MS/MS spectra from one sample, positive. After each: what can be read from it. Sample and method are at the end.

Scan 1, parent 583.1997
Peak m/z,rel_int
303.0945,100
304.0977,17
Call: C30H25F2N8O3+ fits the precursor and fragments; [M+H]+ of C30H24F2N8O3. Structure not assigned. RT = 168 s

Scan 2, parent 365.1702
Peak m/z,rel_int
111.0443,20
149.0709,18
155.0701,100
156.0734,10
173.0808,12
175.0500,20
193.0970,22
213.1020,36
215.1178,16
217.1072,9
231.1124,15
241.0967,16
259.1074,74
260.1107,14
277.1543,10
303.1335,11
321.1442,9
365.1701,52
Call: Ion formula C18H25N2O6+; adduct and structure open. Confidence 0.95. RT = 179 s.
Peak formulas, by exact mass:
- 111.0443: C6H7O2+
- 149.0709: C8H9N2O+
- 173.0808: C8H13O4+
- 175.0500: C9H7N2O2+
- 193.0970: C10H13N2O2+
- 213.1020: C13H13N2O+
- 215.1178: C13H15N2O+
- 217.1072: C10H17O5+
- 231.1124: C13H15N2O2+
- 259.1074: C14H15N2O3+
- 277.1543: C15H21N2O3+
- 321.1442: C16H21N2O5+
- 365.1701: C18H25N2O6+ precursor

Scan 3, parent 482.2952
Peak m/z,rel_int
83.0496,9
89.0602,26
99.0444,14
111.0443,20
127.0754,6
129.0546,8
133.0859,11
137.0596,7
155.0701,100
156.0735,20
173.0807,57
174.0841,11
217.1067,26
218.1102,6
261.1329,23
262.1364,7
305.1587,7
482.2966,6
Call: Ion formula C22H44NO10+; adduct and structure open. Confidence 0.94. RT = 203 s.
Peak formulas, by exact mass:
- 83.0496: C5H7O+
- 89.0602: C4H9O2+
- 99.0444: C5H7O2+
- 111.0443: C6H7O2+
- 127.0754: C7H11O2+
- 129.0546: C6H9O3+
- 137.0596: C8H9O2+
- 173.0807: C8H13O4+
- 217.1067: C10H17O5+
- 261.1329: C12H21O6+
- 482.2966: C22H44NO10+ precursor

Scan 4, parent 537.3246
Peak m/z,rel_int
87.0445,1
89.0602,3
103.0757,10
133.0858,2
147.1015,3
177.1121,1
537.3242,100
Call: Likely formula C24H50O11 ([M+Na]+, ion C24H50NaO11+). Another ion of the same compound would help confirm this. Confidence 0.93. RT = 221 s.
Peak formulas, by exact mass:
- 87.0445: C4H7O2+
- 89.0602: C4H9O2+
- 103.0757: C5H11O2+
- 147.1015: C7H15O3+
- 177.1121: C8H17O4+
- 537.3242: C24H50NaO11+ precursor

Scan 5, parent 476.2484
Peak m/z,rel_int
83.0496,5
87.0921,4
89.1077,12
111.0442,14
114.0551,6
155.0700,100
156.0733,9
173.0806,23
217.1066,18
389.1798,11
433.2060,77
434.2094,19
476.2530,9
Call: Ion formula C22H38NO10+; adduct and structure open. Another ion of the same compound would help confirm this. Confidence 0.94. RT = 243 s.
Peak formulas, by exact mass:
- 83.0496: C5H7O+
- 111.0442: C6H7O2+
- 114.0551: C5H8NO2+
- 173.0806: C8H13O4+
- 217.1066: C10H17O5+
- 476.2530: C22H38NO10+ precursor

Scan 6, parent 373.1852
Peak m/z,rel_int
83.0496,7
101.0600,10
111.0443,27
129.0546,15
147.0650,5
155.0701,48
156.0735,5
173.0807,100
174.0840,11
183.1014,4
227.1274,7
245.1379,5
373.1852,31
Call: Ion formula C18H29O8+; adduct and structure open. Confidence 0.92. RT = 279 s.
Peak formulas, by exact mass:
- 83.0496: C5H7O+
- 101.0600: C5H9O2+
- 111.0443: C6H7O2+
- 129.0546: C6H9O3+
- 147.0650: C6H11O4+
- 173.0807: C8H13O4+
- 183.1014: C10H15O3+
- 227.1274: C12H19O4+
- 373.1852: C18H29O8+ precursor

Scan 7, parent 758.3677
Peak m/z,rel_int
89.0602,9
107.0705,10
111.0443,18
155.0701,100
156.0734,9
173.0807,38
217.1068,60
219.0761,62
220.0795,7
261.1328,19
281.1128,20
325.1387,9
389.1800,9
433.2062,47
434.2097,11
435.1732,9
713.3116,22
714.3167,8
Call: Formula only (level 4): C40H48FN7O7, [M+H]+. RT = 291 s.
Peak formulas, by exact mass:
- 107.0705: C4H11O3+
- 111.0443: C6H7O2+
- 219.0761: C11H11N2O3+
- 389.1800: C14H25N6O7+
- 713.3116: C38H42FN6O7+

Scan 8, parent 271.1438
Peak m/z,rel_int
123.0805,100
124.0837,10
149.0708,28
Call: Ion formula probably C16H19N2O2+. Confidence 0.80. RT = 319 s.
Peak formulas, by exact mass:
- 123.0805: C8H11O+
- 149.0708: C8H9N2O+

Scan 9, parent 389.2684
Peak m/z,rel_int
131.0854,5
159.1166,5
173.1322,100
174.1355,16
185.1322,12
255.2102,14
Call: Likely formula C24H36O4 ([M+H]+, ion C24H37O4+). Class: Prenol lipids. Confidence 0.99. RT = 412 s.
Peak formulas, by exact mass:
- 131.0854: C10H11+
- 159.1166: C12H15+
- 173.1322: C13H17+
- 185.1322: C14H17+
Structure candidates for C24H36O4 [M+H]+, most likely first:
- CC(C)c1ccc2c(c1)CCC1C(C)(C(=O)OCCOCCO)CCCC21C (0.48)
- CC(C)c1ccc2c(c1)CCC1CC(C)(C(=O)OCCOCCO)CCC21C (0.10)
- other (0.42)

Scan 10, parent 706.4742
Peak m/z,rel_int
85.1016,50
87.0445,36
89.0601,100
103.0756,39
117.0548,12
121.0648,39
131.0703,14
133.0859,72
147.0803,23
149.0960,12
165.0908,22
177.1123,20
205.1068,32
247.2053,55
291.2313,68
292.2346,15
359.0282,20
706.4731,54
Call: Likely formula C36H64O12 ([M+NH4]+, ion C36H68NO12+). Confidence 0.91. RT = 430 s.
Peak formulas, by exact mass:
- 85.1016: C6H13+
- 87.0445: C4H7O2+
- 89.0601: C4H9O2+
- 103.0756: C5H11O2+
- 117.0548: C5H9O3+
- 121.0648: C8H9O+
- 131.0703: C6H11O3+
- 147.0803: C10H11O+
- 149.0960: C10H13O+
- 165.0908: C10H13O2+
- 177.1123: C8H17O4+
- 205.1068: C9H17O5+
- 247.2053: C17H27O+
- 706.4731: C36H68NO12+ precursor
Structure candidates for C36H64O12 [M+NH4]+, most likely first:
- CCCCCCCCCc1ccc(OCCOCCOCCOCCOCCOCCOCCOCCOCCOCCC(=O)O)cc1 (0.25)
- CCCCCCCCCc1ccc(OCCOCCOCCOCCOCCOCCOCCOCCOCCOCC(=O)OC)cc1 (0.04)
- other (0.71)

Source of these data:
Sample origin: Homo sapiens
Instrument: Q Exactive
Study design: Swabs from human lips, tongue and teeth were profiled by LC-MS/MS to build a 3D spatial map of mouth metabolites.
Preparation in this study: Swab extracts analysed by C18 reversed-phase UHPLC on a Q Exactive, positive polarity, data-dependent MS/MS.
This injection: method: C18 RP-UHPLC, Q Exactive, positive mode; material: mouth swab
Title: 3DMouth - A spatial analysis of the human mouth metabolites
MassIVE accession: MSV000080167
